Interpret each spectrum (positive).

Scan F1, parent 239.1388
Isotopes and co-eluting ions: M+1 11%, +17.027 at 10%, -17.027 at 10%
239.139:100[C12H19N2O3+ (precursor)] 193.134:84[C11H17N2O+ loss of CH2O2] 221.128:23[C12H17N2O2+ loss of H2O] 56.050:15[C3H6N+] 212.128:14[C11H18NO3+ loss of HCN] 165.139:12[C10H17N2+ loss of C2H2O3] 176.107:11[C11H14NO+ loss of CH5NO2] 148.112:9[C10H14N+ loss of C2H5NO3] 164.107:9[C10H14NO+ loss of C2H5NO2] 166.123:7[C10H16NO+ loss of C2H3NO2] 194.118:5[C11H16NO2+ loss of CH3NO] 110.060:4[C6H8NO+] 121.101:3
Interpretation: The ion is C12H19N2O3+. Likely class: Carboxylic acids and derivatives. RT = 505 s Collision energy 35.

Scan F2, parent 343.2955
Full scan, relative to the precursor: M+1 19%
240.232:100[C15H30NO+] 219.864:5 85.102:4 219.876:4 128.954:3
Interpretation: The ion is C19H39N2O3+. Likely class: Carboxylic acids and derivatives. RT = 506 s Collision energy 35.

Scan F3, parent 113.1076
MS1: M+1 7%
70.066:100[C4H8N+ loss of C2H5N] 96.081:70[C6H10N+ loss of NH3] 113.108:64[C6H13N2+ (precursor)] 58.066:13[C3H8N+ loss of C3H5N] 72.081:10[C4H10N+ loss of C2H3N] 56.050:4 79.055:3 81.058:3
Interpretation: C6H13N2+; most likely C6H12N2 as [M+H]+. No structure assigned. RT = 506 s Collision energy 35.

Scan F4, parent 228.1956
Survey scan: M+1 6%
95.086:100[C7H11+] 141.000:97 170.027:70 175.148:58[C13H19+ loss of 2 H2O + NH3] 128.954:53 109.101:49[C8H13+] 83.086:41[C6H11+] 81.071:39[C6H9+] 67.055:33[C5H7+] 193.159:33[C13H21O+ loss of H2O + NH3] 97.102:24[C7H13+] 69.071:22[C5H9+] 95.050:21[C6H7O+] 71.050:21[C4H7O+] 228.196:16[C13H26NO2+ (precursor)] 55.055:16[C4H7+] 110.072:15 93.070:13[C7H9+]
Interpretation: The ion is C13H26NO2+. RT = 507 s Collision energy 35.

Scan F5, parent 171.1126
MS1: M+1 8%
171.113:100[C8H15N2O2+ (precursor)] 125.107:53[C7H13N2+ loss of CH2O2] 89.072:3[C3H9N2O+ loss of C5H6O] 154.086:2[C8H12NO2+ loss of NH3] 72.045:2[C3H6NO+ loss of C5H9NO]
Interpretation: C8H15N2O2+; most likely C8H14N2O2 as [M+H]+. No structure assigned. Likely class: Carboxylic acids and derivatives. RT = 508 s Collision energy 35.

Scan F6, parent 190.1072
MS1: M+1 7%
116.071:100[C5H10NO2+ loss of C3H6O2] 190.107:42[C8H16NO4+ (precursor)] 98.060:39[C5H8NO+ loss of C3H8O3] 70.066:4
Interpretation: The ion is C8H16NO4+. Likely class: Carboxylic acids and derivatives. RT = 508 s Collision energy 35.

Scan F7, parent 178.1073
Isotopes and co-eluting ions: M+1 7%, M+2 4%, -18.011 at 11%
178.107:100[C7H16NO4+ (precursor)] 132.102:81[C6H14NO2+ loss of CH2O2] 88.040:59[C3H6NO2+ loss of C4H10O2] 128.071:44[C6H10NO2+ loss of CH6O2] 100.076:30[C5H10NO+ loss of C2H6O3] 82.066:27[C5H8N+ loss of C2H8O4] 146.081:26[C6H12NO3+ loss of CH4O] 114.092:23[C6H12NO+ loss of CH2O2 + H2O] 75.045:13[C3H7O2+] 160.097:11[C7H14NO3+ loss of H2O] 101.060:11[C5H9O2+ loss of C2H7NO2] 69.034:10[C4H5O+] 118.086:8[C5H12NO2+ loss of C2H4O2] 58.066:8[C3H8N+] 119.049:3
Interpretation: C7H16NO4+; most likely C7H15NO4 as [M+H]+. No structure assigned. Likely class: Carboxylic acids and derivatives. RT = 511 s Collision energy 35.

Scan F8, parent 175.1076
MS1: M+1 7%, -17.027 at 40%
158.081:100[C7H12NO3+ loss of NH3] 116.034:48[C4H6NO3+ loss of C3H9N] 60.082:48[C3H10N+] 84.045:31[C4H6NO+ loss of C3H9NO2] 175.107:24[C7H15N2O3+ (precursor)] 129.102:11[C6H13N2O+ loss of CH2O2] 130.050:10[C5H8NO3+ loss of C2H7N] 130.087:6[C6H12NO2+ loss of CH3NO] 160.100:4 75.086:3 68.878:3
Interpretation: C7H15N2O3+; most likely C7H14N2O3 as [M+H]+. No structure assigned. Likely class: Carboxylic acids and derivatives. RT = 511 s Collision energy 35.
Structure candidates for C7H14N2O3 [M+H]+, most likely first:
4-amino-4-oxo-2-(propylamino)butanoic acid, CCCNC(CC(N)=O)C(=O)O, p=7%
Theanine, CCNC(=O)CCC(N)C(=O)O, p=7%
other, p=86%

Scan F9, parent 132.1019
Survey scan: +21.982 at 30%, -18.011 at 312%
86.097:100[C5H12N+ loss of CH2O2] 132.102:47[C6H14NO2+ (precursor)] 72.081:36[C4H10N+ loss of C2H4O2] 75.045:32[C3H7O2+ loss of C3H7N] 78.995:15 126.921:14 116.138:14 59.940:14 96.976:14 85.982:12
Interpretation: C6H14NO2+; most likely C6H13NO2 as [M+H]+. No structure assigned. Likely class: Carboxylic acids and derivatives. RT = 511 s Collision energy 35.
Structure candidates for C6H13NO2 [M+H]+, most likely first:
Leucine, CC(C)CC(N)C(=O)O, p=7%
Isoleucine, CCC(C)C(N)C(=O)O, p=3%
Norleucine, CCCCC(N)C(=O)O, p=3%
other, p=87%

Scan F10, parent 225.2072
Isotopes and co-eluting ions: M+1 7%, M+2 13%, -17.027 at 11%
96.081:100[C6H10N+] 225.207:58[C12H25N4+ (precursor)] 208.181:57[C12H22N3+ loss of NH3] 70.066:18[C4H8N+] 113.108:14[C6H13N2+] 139.123:14[C8H15N2+ loss of C4H10N2] 184.889:9 176.025:7 160.987:6 94.066:5[C6H8N+] 122.097:5[C8H12N+] 165.139:5[C10H17N2+ loss of C2H8N2] 158.015:5 153.010:5 128.954:4 108.875:4
Interpretation: C12H25N4+; most likely C12H24N4 as [M+H]+. No structure assigned. RT = 512 s Collision energy 35.
Structure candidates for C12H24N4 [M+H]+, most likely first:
CC1CC2NC(C)NC3NC(C)CC(N1)C23, p=14%
5,12-dimethyl-1,4,8,11-tetrazacyclotetradeca-4,11-diene, CC1=NCCNCCC(C)=NCCNCC1, p=10%
CC1CC2NC(C)CC3NC(C)CC(N1)N32, p=4%
other, p=72%

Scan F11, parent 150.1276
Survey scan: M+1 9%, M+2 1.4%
150.128:100[C10H16N+ (precursor)] 135.104:2[C9H13N+•] 121.089:1[C8H11N+•] 88.076:1 108.905:1
Interpretation: The ion is C10H16N+. RT = 513 s Collision energy 35.

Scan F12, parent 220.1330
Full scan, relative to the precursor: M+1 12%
161.096:100[C11H13O+ loss of C2H5NO] 203.107:8[C13H15O2+ loss of NH3] 196.974:5 164.107:4[C10H14NO+ loss of C3H4O] 220.133:4[C13H18NO2+ (precursor)] 175.112:4
Interpretation: The ion is C13H18NO2+. RT = 515 s Collision energy 35.

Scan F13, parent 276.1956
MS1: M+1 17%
234.185:100[C15H24NO+ loss of C2H2O] 276.196:36[C17H26NO2+ (precursor)] 161.096:15[C11H13O+] 57.071:14[C4H9+] 233.190:13[C16H25O+ loss of HNCO] 177.127:10[C12H17O+ loss of C5H9NO] 217.159:8[C15H21O+ loss of C2H5NO] 220.133:6[C13H18NO2+ loss of C4H8] 259.169:4[C17H23O2+ loss of NH3] 203.107:4[C13H15O2+ loss of C4H11N] 178.123:3
Interpretation: The ion is C17H26NO2+. RT = 515 s Collision energy 35.
Structure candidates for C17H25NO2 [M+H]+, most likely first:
CC(C)(C)c1cc(C2CC(=O)N2)cc(C(C)(C)C)c1O (in silico), p=10%
3-(3,5-ditert-butyl-2-hydroxyphenyl)prop-2-enamide, CC(C)(C)c1cc(C=CC(N)=O)c(O)c(C(C)(C)C)c1, p=3%
other, p=87%

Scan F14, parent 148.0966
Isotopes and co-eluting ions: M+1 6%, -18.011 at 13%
148.097:100[C6H14NO3+ (precursor)] 102.092:17[C5H12NO+ loss of CH2O2] 118.086:9[C5H12NO2+ loss of CH2O] 58.066:9[C3H8N+ loss of C3H6O3] 59.074:6 84.081:3[C5H10N+ loss of CH2O2 + H2O] 86.097:2[C5H12N+ loss of CH2O3] 130.029:2 60.081:2[C3H10N+ loss of C3H4O3] 123.964:1 102.055:1[C4H8NO2+ loss of C2H6O] 106.905:1 124.968:1 100.076:1 104.071:1 132.066:1 64.928:1 121.029:1
Interpretation: The ion is C6H14NO3+. Likely class: Carboxylic acids and derivatives. RT = 515 s Collision energy 35.

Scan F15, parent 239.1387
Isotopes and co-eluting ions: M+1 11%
239.139:100[C12H19N2O3+ (precursor)] 193.134:76[C11H17N2O+ loss of CH2O2] 221.128:22[C12H17N2O2+ loss of H2O] 212.128:14[C11H18NO3+ loss of HCN] 56.050:14[C3H6N+] 165.139:13[C10H17N2+ loss of C2H2O3] 176.107:10[C11H14NO+ loss of CH5NO2] 166.123:9[C10H16NO+ loss of C2H3NO2] 148.112:9[C10H14N+ loss of C2H5NO3] 164.107:5[C10H14NO+ loss of C2H5NO2] 194.117:4[C11H16NO2+ loss of CH3NO] 110.060:3[C6H8NO+] 149.096:3 84.081:3 128.071:3
Interpretation: The ion is C12H19N2O3+. Likely class: Carboxylic acids and derivatives. RT = 517 s Collision energy 35.

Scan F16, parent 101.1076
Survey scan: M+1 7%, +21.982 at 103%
101.108:100[C5H13N2+ (precursor)] 84.081:10[C5H10N+ loss of NH3] 74.097:8[C4H12N+ loss of HCN] 59.061:5[C2H7N2+ loss of C3H6] 58.066:5[C3H8N+ loss of C2H5N] 73.077:4[C3H9N2+ loss of C2H4] 57.071:3[C4H9+ loss of CH4N2] 84.069:2 58.074:2
Interpretation: C5H13N2+; most likely C5H12N2 as [M+H]+. No structure assigned. Likely class: Organonitrogen compounds. RT = 517 s Collision energy 35.

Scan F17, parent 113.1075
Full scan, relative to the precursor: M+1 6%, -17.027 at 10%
70.066:100[C4H8N+ loss of C2H5N] 96.081:76[C6H10N+ loss of NH3] 113.108:67[C6H13N2+ (precursor)] 58.066:15[C3H8N+ loss of C3H5N] 72.081:8[C4H10N+ loss of C2H3N] 56.050:5[C3H6N+ loss of C3H7N] 79.055:3
Interpretation: C6H13N2+; most likely C6H12N2 as [M+H]+. No structure assigned. RT = 518 s Collision energy 35.

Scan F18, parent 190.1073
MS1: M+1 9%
116.071:100[C5H10NO2+ loss of C3H6O2] 190.107:40[C8H16NO4+ (precursor)] 98.061:38[C5H8NO+ loss of C3H8O3] 70.066:5[C4H8N+]
Interpretation: The ion is C8H16NO4+. Likely class: Carboxylic acids and derivatives. RT = 519 s Collision energy 35.

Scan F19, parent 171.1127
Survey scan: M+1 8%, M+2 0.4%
171.113:100[C8H15N2O2+ (precursor)] 125.107:49[C7H13N2+ loss of CH2O2] 89.071:3[C3H9N2O+ loss of C5H6O] 72.045:3[C3H6NO+ loss of C5H9NO] 154.086:2[C8H12NO2+ loss of NH3]
Interpretation: C8H15N2O2+; most likely C8H14N2O2 as [M+H]+. No structure assigned. Likely class: Carboxylic acids and derivatives. RT = 521 s Collision energy 35.

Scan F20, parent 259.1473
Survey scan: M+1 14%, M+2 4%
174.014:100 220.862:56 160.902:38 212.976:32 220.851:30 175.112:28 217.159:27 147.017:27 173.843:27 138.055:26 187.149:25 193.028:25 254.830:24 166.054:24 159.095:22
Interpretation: Unassigned. RT = 521 s Collision energy 35.

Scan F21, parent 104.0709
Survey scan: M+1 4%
104.071:100[C4H10NO2+ (precursor)] 86.061:90[C4H8NO+ loss of H2O] 58.066:85[C3H8N+ loss of CH2O2] 57.034:28[C3H5O+ loss of CH5NO] 62.930:12 72.045:4[C3H6NO+ loss of CH4O]
Interpretation: C4H10NO2+; most likely C4H9NO2 as [M+H]+. No structure assigned. Likely class: Carboxylic acids and derivatives. RT = 521 s Collision energy 35.
Structure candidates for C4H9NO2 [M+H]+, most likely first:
3-aminoisobutanoic acid, CC(CN)C(=O)O, p=46%
other, p=54%

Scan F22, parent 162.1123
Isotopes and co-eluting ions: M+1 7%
162.112:100[C7H16NO3+ (precursor)] 58.066:8[C3H8N+] 59.074:6 60.082:1[C3H10N+] 90.055:1[C3H8NO2+ loss of C4H8O] 102.092:1[C5H12NO+ loss of C2H4O2] 61.029:1[C2H5O2+] 59.050:1[C3H7O+]
Interpretation: The ion is C7H16NO3+. RT = 521 s Collision energy 35.

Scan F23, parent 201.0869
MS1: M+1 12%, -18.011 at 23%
139.050:100[C6H7N2O2+ loss of C2H6O2] 121.040:89[C6H5N2O+ loss of C2H8O3] 201.086:10[C8H13N2O4+ (precursor)] 58.066:7[C3H8N+] 184.181:6 101.108:5[C5H13N2+ loss of C3O4] 95.061:4 111.056:3 183.076:3
Interpretation: C8H13N2O4+; most likely C8H12N2O4 as [M+H]+. No structure assigned. RT = 524 s Collision energy 35.

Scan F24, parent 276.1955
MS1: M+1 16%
234.185:100[C15H24NO+ loss of C2H2O] 276.195:34[C17H26NO2+ (precursor)] 161.096:14[C11H13O+] 57.071:13[C4H9+] 233.190:13[C16H25O+ loss of HNCO] 177.127:10[C12H17O+ loss of C5H9NO] 217.159:8[C15H21O+ loss of C2H5NO] 220.133:5[C13H18NO2+ loss of C4H8] 259.169:5[C17H23O2+ loss of NH3] 203.106:4[C13H15O2+ loss of C4H11N] 178.123:3
Interpretation: The ion is C17H26NO2+. RT = 526 s Collision energy 35.
Structure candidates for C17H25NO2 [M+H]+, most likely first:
CC(C)(C)c1cc(C2CC(=O)N2)cc(C(C)(C)C)c1O (in silico), p=10%
3-(3,5-ditert-butyl-2-hydroxyphenyl)prop-2-enamide, CC(C)(C)c1cc(C=CC(N)=O)c(O)c(C(C)(C)C)c1, p=3%
other, p=87%

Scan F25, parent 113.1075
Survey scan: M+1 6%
70.066:100[C4H8N+ loss of C2H5N] 96.081:76[C6H10N+ loss of NH3] 113.108:64[C6H13N2+ (precursor)] 58.066:17[C3H8N+ loss of C3H5N] 72.081:9[C4H10N+ loss of C2H3N] 56.050:5[C3H6N+ loss of C3H7N] 79.055:4
Interpretation: C6H13N2+; most likely C6H12N2 as [M+H]+. No structure assigned. RT = 529 s Collision energy 35.

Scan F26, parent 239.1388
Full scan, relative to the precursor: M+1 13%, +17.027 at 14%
239.139:100[C12H19N2O3+ (precursor)] 193.134:78[C11H17N2O+ loss of CH2O2] 221.128:20[C12H17N2O2+ loss of H2O] 56.050:16[C3H6N+] 212.128:15[C11H18NO3+ loss of HCN] 165.139:14[C10H17N2+ loss of C2H2O3] 176.107:10[C11H14NO+ loss of CH5NO2] 148.112:8[C10H14N+ loss of C2H5NO3] 216.894:8 166.123:5[C10H16NO+ loss of C2H3NO2] 164.107:4[C10H14NO+ loss of C2H5NO2] 194.118:4[C11H16NO2+ loss of CH3NO] 110.060:2
Interpretation: The ion is C12H19N2O3+. Likely class: Carboxylic acids and derivatives. RT = 529 s Collision energy 35.
Structure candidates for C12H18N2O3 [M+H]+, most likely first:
O=C(O)C1C2CNCC(C2)C2CCCC(=O)N21, p=4%
2-amino-6-(2-formyl-5-methylpyrrol-1-yl)hexanoic acid, Cc1ccc(C=O)n1CCCCC(N)C(=O)O (in silico), p=4%
O=C(O)C1CC2(CN1)CC1(CCCC1)NC2=O, p=3%
other, p=89%

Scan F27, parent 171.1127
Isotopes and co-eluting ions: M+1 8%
171.113:100[C8H15N2O2+ (precursor)] 125.107:49[C7H13N2+ loss of CH2O2] 89.071:4[C3H9N2O+ loss of C5H6O] 154.086:3[C8H12NO2+ loss of NH3] 72.045:2[C3H6NO+ loss of C5H9NO]
Interpretation: C8H15N2O2+; most likely C8H14N2O2 as [M+H]+. No structure assigned. Likely class: Carboxylic acids and derivatives. RT = 531 s Collision energy 35.

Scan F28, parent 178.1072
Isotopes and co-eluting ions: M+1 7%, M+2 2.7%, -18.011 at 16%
178.107:100[C7H16NO4+ (precursor)] 132.102:79[C6H14NO2+ loss of CH2O2] 88.040:57[C3H6NO2+ loss of C4H10O2] 128.071:39[C6H10NO2+ loss of CH6O2] 100.076:32[C5H10NO+ loss of C2H6O3] 82.066:27[C5H8N+ loss of C2H8O4] 146.081:24[C6H12NO3+ loss of CH4O] 114.092:18[C6H12NO+ loss of CH2O2 + H2O] 118.086:14[C5H12NO2+ loss of C2H4O2] 75.045:12[C3H7O2+] 160.097:10[C7H14NO3+ loss of H2O] 101.060:9[C5H9O2+ loss of C2H7NO2] 69.034:9[C4H5O+] 58.066:6[C3H8N+]
Interpretation: C7H16NO4+; most likely C7H15NO4 as [M+H]+. No structure assigned. Likely class: Carboxylic acids and derivatives. RT = 533 s Collision energy 35.

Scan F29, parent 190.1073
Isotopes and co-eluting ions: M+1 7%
116.071:100[C5H10NO2+ loss of C3H6O2] 190.107:41[C8H16NO4+ (precursor)] 98.060:36[C5H8NO+ loss of C3H8O3] 70.066:4
Interpretation: The ion is C8H16NO4+. Likely class: Carboxylic acids and derivatives. RT = 534 s Collision energy 35.

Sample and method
Mass spectrometer: Q Exactive
Material: marine particulate matter on filter
Method: HILIC positive mode DDA
Treatment: 13C7,15N-labelled homarine
Dose: 90 nM
Latitude and longitude as deposited: 48.15 N, 123.01 W
Setting: Puget Sound seawater, 8 m depth, summer
Time: 6 hours
Project: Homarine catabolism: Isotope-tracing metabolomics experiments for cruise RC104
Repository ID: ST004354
